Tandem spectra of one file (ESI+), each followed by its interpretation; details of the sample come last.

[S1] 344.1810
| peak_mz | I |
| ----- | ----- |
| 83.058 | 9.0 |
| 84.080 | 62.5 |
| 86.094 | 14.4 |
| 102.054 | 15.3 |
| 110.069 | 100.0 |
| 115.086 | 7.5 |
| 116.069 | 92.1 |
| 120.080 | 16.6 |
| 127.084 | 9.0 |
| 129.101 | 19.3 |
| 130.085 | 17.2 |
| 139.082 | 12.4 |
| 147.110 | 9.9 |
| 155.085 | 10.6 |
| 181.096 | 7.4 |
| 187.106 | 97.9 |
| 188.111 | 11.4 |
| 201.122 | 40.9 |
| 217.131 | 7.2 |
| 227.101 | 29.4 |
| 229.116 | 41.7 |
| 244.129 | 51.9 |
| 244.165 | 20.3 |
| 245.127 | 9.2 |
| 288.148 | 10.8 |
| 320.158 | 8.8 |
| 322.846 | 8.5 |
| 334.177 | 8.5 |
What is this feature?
Likely formula C15H25N3O6 ([M+H]+, ion C15H26N3O6+). Confidence 0.91. RT = 32 s.
Structure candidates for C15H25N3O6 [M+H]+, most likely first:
NCCCCC(NC(=O)CCC(=O)O)C(=O)N1CCCC1C(=O)O (in silico) (0.07)
NCCCCC(NC(=O)C1CCCN1C(=O)CCC(=O)O)C(=O)O (in silico) (0.05)
something else (0.88)
Fragment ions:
m/z 245.127 C14H17N2O2+ (CH9NO4 lost)
m/z 229.116 C10H17N2O4+
m/z 227.101 C10H15N2O4+
m/z 217.131 C13H17N2O+
m/z 201.122 C9H17N2O3+
m/z 187.106 C8H15N2O3+
m/z 181.096 C9H13N2O2+
m/z 130.085 C6H12NO2+
m/z 129.101 C6H13N2O+
m/z 116.069 C5H10NO2+
m/z 115.086 C5H11N2O+
m/z 110.069 C5H8N3+
m/z 102.054 C4H8NO2+
m/z 86.094 C5H12N+
m/z 84.080 C5H10N+

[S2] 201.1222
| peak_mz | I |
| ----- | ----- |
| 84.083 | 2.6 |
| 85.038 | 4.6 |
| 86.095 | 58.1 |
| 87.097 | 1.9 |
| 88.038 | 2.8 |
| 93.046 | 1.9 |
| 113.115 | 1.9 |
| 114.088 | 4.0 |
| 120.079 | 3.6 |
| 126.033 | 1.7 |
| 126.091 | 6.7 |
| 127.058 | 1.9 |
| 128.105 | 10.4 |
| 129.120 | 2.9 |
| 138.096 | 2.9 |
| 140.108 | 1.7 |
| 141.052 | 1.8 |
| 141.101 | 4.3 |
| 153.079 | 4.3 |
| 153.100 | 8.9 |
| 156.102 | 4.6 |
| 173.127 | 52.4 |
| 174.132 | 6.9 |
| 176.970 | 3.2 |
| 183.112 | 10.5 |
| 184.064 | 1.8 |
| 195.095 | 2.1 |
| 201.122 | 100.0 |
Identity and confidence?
Likely formula C9H16N2O3 ([M+H]+, ion C9H17N2O3+). Confidence 0.93. RT = 38 s.
Structure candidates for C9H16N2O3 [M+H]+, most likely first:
CC(C)CC1N=C(O)C(CO)N=C1O (0.30)
Cyclo-(Ile-Ser), CCC(C)C1NC(=O)C(CO)NC1=O (0.26)
something else (0.44)
Fragment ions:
m/z 201.122 C9H17N2O3+ precursor
m/z 183.112 C9H15N2O2+ (H2O lost)
m/z 173.127 C8H17N2O2+ (CO lost)
m/z 153.100 C8H13N2O+ (CH4O2 lost)
m/z 141.101 C7H13N2O+ (C2H4O2 lost)
m/z 128.105 C7H14NO+ (C2H3NO2 lost)
m/z 126.091 C7H12NO+ (C2H5NO2 lost)
m/z 88.038 C3H6NO2+
m/z 86.095 C5H12N+
m/z 85.038 C3H5N2O+

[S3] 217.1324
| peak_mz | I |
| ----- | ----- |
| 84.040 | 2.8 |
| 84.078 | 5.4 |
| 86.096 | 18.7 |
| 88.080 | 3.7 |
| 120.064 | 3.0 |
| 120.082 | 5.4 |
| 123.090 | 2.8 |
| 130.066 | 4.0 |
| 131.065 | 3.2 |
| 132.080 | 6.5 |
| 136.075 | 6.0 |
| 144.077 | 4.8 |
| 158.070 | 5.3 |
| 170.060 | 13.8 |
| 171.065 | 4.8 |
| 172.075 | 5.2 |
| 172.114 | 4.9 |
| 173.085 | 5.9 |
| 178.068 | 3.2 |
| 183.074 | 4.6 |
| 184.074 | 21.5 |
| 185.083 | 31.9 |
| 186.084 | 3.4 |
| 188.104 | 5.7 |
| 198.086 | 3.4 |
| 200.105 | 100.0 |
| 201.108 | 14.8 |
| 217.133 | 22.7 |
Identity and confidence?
Likely formula C13H16N2O ([M+H]+, ion C13H17N2O+). Confidence 0.93. RT = 40 s.
Structure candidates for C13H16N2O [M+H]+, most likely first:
1,1-dimethyl-2,3,4,9-tetrahydropyrido[3,4-b]indol-7-ol, CC1(C)NCCc2c1[nH]c1cc(O)ccc21 (0.15)
1-ethyl-2,3,4,9-tetrahydro-1H-pyrido[3,4-b]indol-6-ol, CCC1NCCc2c1[nH]c1ccc(O)cc21 (0.06)
1,1-dimethyl-2,3,4,9-tetrahydropyrido[3,4-b]indol-6-ol, CC1(C)NCCc2c1[nH]c1ccc(O)cc21 (in silico) (0.04)
something else (0.75)
Fragment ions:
m/z 217.133 C13H17N2O+ precursor
m/z 200.105 C13H14NO+ (NH3 lost)
m/z 188.104 C12H14NO+ (CH3N lost)
m/z 185.083 C12H11NO+•
m/z 172.075 C11H10NO+ (C2H7N lost)
m/z 136.075 C8H10NO+ (C5H7N lost)
m/z 132.080 C9H10N+ (C4H7NO lost)
m/z 86.096 C5H12N+

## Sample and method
Source given for the study: Homo sapiens
Mass spectrometer: maXis
Study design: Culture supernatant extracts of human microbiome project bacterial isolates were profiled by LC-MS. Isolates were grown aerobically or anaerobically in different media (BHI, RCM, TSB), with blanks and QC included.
Strain: Veillonella sp. AS16
Setting: anaerobic
Extract: SPE, 100% methanol elution
Method: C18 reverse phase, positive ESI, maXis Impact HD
Material: culture supernatant
Medium: brain heart infusion broth
Study: HMP cultures full set
Accession: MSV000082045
